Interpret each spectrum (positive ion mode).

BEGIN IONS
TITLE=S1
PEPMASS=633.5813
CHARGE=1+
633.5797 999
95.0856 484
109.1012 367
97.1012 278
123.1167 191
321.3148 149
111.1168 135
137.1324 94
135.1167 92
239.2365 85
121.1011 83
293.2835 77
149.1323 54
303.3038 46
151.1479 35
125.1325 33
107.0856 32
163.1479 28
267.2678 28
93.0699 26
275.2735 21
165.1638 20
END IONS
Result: Tentative composition C41H77O4+. Elutes at 64.2 min.
Fragment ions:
93.0699 C7H9+
95.0856 C7H11+
97.1012 C7H13+
107.0856 C8H11+
109.1012 C8H13+
111.1168 C8H15+
121.1011 C9H13+
123.1167 C9H15+
125.1325 C9H17+
135.1167 C10H15+
137.1324 C10H17+
149.1323 C11H17+
151.1479 C11H19+
163.1479 C12H19+
165.1638 C12H21+
239.2365 C16H31O+
267.2678 C18H35O+
275.2735 C20H35+
293.2835 C20H37O+
303.3038 C22H39+
321.3148 C22H41O+
633.5797 C41H77O4+ (precursor)

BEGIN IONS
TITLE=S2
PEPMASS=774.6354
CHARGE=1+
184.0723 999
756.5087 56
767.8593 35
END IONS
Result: [M+H]+ of PC O-36:1, C44H88NO7P (rule-based lipid annotation). Elutes at 65.4 min.
Fragment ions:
184.0723 C9H12O4+•

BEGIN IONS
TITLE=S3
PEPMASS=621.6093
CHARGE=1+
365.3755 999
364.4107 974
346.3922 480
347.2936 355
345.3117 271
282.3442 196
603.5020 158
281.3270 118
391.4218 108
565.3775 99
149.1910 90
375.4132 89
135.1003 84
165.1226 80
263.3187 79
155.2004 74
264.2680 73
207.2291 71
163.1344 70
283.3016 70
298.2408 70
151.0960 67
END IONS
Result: No annotation. Elutes at 66.3 min.

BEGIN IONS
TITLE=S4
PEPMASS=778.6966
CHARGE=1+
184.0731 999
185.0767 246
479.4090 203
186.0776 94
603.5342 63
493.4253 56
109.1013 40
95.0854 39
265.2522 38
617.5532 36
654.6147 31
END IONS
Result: Level 3: TG 45:2 | C48H88O6 | [M+NH4]+. Elutes at 67.5 min.
Fragment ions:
109.1013 C8H13+
479.4090 C30H55O4+
493.4253 C31H57O4+
603.5342 C39H71O4+

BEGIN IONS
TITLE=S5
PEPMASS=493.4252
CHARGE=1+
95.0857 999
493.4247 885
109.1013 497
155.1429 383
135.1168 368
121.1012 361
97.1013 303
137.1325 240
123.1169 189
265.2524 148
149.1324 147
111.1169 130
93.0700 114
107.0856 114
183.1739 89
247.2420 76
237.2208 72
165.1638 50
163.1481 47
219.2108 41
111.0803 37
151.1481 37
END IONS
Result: Ion formula C31H57O4+; adduct and structure open. Class: Glycerolipids. Elutes at 68.0 min.
Fragment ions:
93.0700 C7H9+
95.0857 C7H11+
97.1013 C7H13+
107.0856 C8H11+
109.1013 C8H13+
111.1169 C8H15+
121.1012 C9H13+
123.1169 C9H15+
135.1168 C10H15+
137.1325 C10H17+
149.1324 C11H17+
155.1429 C10H19O+
163.1481 C12H19+
165.1638 C12H21+
183.1739 C12H23O+
219.2108 C16H27+
237.2208 C16H29O+
247.2420 C18H31+
265.2524 C18H33O+
493.4247 C31H57O4+ (precursor)

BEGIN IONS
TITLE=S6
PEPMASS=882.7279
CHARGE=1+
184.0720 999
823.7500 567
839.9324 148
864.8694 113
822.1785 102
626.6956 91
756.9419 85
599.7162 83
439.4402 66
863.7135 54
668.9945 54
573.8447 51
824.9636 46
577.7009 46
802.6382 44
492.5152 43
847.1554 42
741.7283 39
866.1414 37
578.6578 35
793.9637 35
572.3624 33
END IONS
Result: ether phosphatidylcholine; PC O-44:3; C52H100NO7P; [M+H]+. Elutes at 68.0 min.
Fragment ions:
492.5152 C33H66NO+

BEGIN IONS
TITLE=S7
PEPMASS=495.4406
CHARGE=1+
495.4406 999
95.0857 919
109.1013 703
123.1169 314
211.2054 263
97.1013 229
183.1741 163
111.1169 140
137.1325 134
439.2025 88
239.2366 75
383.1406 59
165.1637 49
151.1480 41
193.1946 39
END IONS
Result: Ion formula C31H59O4+; adduct and structure open. Elutes at 68.9 min.
Fragment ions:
95.0857 C7H11+
97.1013 C7H13+
109.1013 C8H13+
111.1169 C8H15+
123.1169 C9H15+
137.1325 C10H17+
151.1480 C11H19+
165.1637 C12H21+
183.1741 C12H23O+
193.1946 C14H25+
211.2054 C14H27O+
239.2366 C16H31O+
495.4406 C31H59O4+ (precursor)

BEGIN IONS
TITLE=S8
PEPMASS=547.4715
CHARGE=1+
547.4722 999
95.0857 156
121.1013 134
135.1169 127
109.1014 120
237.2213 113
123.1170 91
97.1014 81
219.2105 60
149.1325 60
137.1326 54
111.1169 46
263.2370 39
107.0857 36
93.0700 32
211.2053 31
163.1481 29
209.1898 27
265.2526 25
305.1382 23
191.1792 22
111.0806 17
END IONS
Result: Ion formula C35H63O4+; adduct and structure open. Class: Glycerolipids. Elutes at 69.1 min.
Fragment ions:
93.0700 C7H9+
95.0857 C7H11+
97.1014 C7H13+
107.0857 C8H11+
109.1014 C8H13+
111.0806 C7H11O+
111.1169 C8H15+
121.1013 C9H13+
123.1170 C9H15+
135.1169 C10H15+
137.1326 C10H17+
149.1325 C11H17+
163.1481 C12H19+
191.1792 C14H23+
209.1898 C14H25O+
211.2053 C14H27O+
219.2105 C16H27+
237.2213 C16H29O+
263.2370 C18H31O+
265.2526 C18H33O+
547.4722 C35H63O4+ (precursor)

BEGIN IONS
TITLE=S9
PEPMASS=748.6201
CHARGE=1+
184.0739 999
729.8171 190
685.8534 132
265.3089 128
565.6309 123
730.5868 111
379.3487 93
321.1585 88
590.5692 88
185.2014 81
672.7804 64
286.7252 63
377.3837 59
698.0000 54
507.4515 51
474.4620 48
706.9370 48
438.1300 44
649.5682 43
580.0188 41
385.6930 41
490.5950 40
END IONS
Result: [M+H]+ of PC O-34:0, C42H86NO7P (rule-based lipid annotation). Elutes at 69.2 min.
Fragment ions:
184.0739 C5H15NO4P+
507.4515 C29H64O4P+
565.6309 C39H81O+
649.5682 C41H78O3P+ loss of CH9NO4

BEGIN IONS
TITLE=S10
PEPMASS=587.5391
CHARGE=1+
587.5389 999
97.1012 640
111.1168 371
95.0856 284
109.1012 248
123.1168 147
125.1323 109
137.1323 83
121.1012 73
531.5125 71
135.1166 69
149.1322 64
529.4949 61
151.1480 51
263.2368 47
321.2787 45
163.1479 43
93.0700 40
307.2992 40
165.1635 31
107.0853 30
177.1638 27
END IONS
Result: Formula only (level 4): ion C39H71O3+; adduct uncertain. Elutes at 71.3 min.
Fragment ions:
93.0700 C7H9+
95.0856 C7H11+
97.1012 C7H13+
107.0853 C8H11+
109.1012 C8H13+
111.1168 C8H15+
121.1012 C9H13+
123.1168 C9H15+
125.1323 C9H17+
135.1166 C10H15+
137.1323 C10H17+
149.1322 C11H17+
151.1480 C11H19+
163.1479 C12H19+
165.1635 C12H21+
177.1638 C13H21+
263.2368 C18H31O+
307.2992 C21H39O+
321.2787 C21H37O2+
531.5125 C36H67O2+ loss of C3H4O
587.5389 C39H71O3+ (precursor)

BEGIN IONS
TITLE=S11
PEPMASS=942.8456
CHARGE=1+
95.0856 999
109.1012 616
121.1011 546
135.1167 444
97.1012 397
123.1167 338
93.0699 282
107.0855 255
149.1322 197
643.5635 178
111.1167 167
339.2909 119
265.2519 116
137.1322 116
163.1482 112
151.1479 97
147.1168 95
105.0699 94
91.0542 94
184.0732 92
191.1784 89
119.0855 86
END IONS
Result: Ion C60H112NO6+, likely [M+NH4]+ of C60H108O6; structure open. Elutes at 71.3 min.
Fragment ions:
91.0542 C7H7+
93.0699 C7H9+
95.0856 C7H11+
97.1012 C7H13+
105.0699 C8H9+
107.0855 C8H11+
109.1012 C8H13+
111.1167 C8H15+
119.0855 C9H11+
121.1011 C9H13+
123.1167 C9H15+
135.1167 C10H15+
137.1322 C10H17+
147.1168 C11H15+
149.1322 C11H17+
151.1479 C11H19+
163.1482 C12H19+
265.2519 C18H33O+
339.2909 C21H39O3+
643.5635 C42H75O4+

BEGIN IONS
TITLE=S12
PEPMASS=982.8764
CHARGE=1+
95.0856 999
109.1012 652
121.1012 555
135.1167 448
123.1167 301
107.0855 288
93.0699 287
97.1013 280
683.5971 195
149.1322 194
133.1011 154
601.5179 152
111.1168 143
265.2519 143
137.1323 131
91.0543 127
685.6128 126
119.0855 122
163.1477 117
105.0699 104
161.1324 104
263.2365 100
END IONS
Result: Ion C63H116NO6+, likely [M+NH4]+ of C63H112O6; structure open. Elutes at 71.6 min.
Fragment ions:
91.0543 C7H7+
93.0699 C7H9+
95.0856 C7H11+
97.1013 C7H13+
105.0699 C8H9+
107.0855 C8H11+
109.1012 C8H13+
111.1168 C8H15+
119.0855 C9H11+
121.1012 C9H13+
123.1167 C9H15+
133.1011 C10H13+
135.1167 C10H15+
137.1323 C10H17+
149.1322 C11H17+
161.1324 C12H17+
163.1477 C12H19+
263.2365 C18H31O+
265.2519 C18H33O+
601.5179 C39H69O4+
683.5971 C45H79O4+
685.6128 C45H81O4+

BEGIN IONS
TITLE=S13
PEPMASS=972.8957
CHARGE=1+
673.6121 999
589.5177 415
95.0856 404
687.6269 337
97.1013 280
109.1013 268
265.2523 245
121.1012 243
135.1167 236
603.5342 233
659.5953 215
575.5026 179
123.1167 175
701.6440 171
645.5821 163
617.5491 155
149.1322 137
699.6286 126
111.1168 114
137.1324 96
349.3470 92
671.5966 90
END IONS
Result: Level 3: TG 59:3 | C62H114O6 | [M+NH4]+. Elutes at 72.4 min.
Fragment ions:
95.0856 C7H11+
97.1013 C7H13+
109.1013 C8H13+
111.1168 C8H15+
121.1012 C9H13+
123.1167 C9H15+
135.1167 C10H15+
137.1324 C10H17+
149.1322 C11H17+
265.2523 C18H33O+
349.3470 C24H45O+
575.5026 C37H67O4+
589.5177 C38H69O4+
603.5342 C39H71O4+
617.5491 C40H73O4+
645.5821 C42H77O4+
659.5953 C43H79O4+
671.5966 C44H79O4+
673.6121 C44H81O4+
687.6269 C45H83O4+
699.6286 C46H83O4+
701.6440 C46H85O4+

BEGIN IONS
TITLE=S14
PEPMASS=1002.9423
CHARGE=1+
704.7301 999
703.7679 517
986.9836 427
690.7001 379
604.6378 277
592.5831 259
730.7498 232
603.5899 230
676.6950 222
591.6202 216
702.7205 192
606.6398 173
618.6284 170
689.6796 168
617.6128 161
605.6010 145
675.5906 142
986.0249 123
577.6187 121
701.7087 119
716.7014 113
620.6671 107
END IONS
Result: Ion formula C64H124NO6+; adduct and structure open. Elutes at 73.5 min.
Fragment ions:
604.6378 C41H82NO+
675.5906 C43H79O5+
676.6950 C45H90NO2+
689.6796 C46H89O3+
703.7679 C49H99O+
704.7301 C47H94NO2+

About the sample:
Sample origin: Homo sapiens
Mass spectrometer: LTQ Orbitrap Velos
Preparation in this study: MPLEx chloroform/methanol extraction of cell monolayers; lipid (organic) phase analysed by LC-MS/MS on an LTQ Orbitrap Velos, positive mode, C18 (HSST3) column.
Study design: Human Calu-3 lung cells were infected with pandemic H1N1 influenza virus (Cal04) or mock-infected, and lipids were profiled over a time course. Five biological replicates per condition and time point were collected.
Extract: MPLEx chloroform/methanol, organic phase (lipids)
Strain: Calu-3
Treatment: mock infection
Time: 36 h
Method: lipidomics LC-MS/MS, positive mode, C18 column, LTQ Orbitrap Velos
Material: cultured lung cells, lipid extract
Dataset: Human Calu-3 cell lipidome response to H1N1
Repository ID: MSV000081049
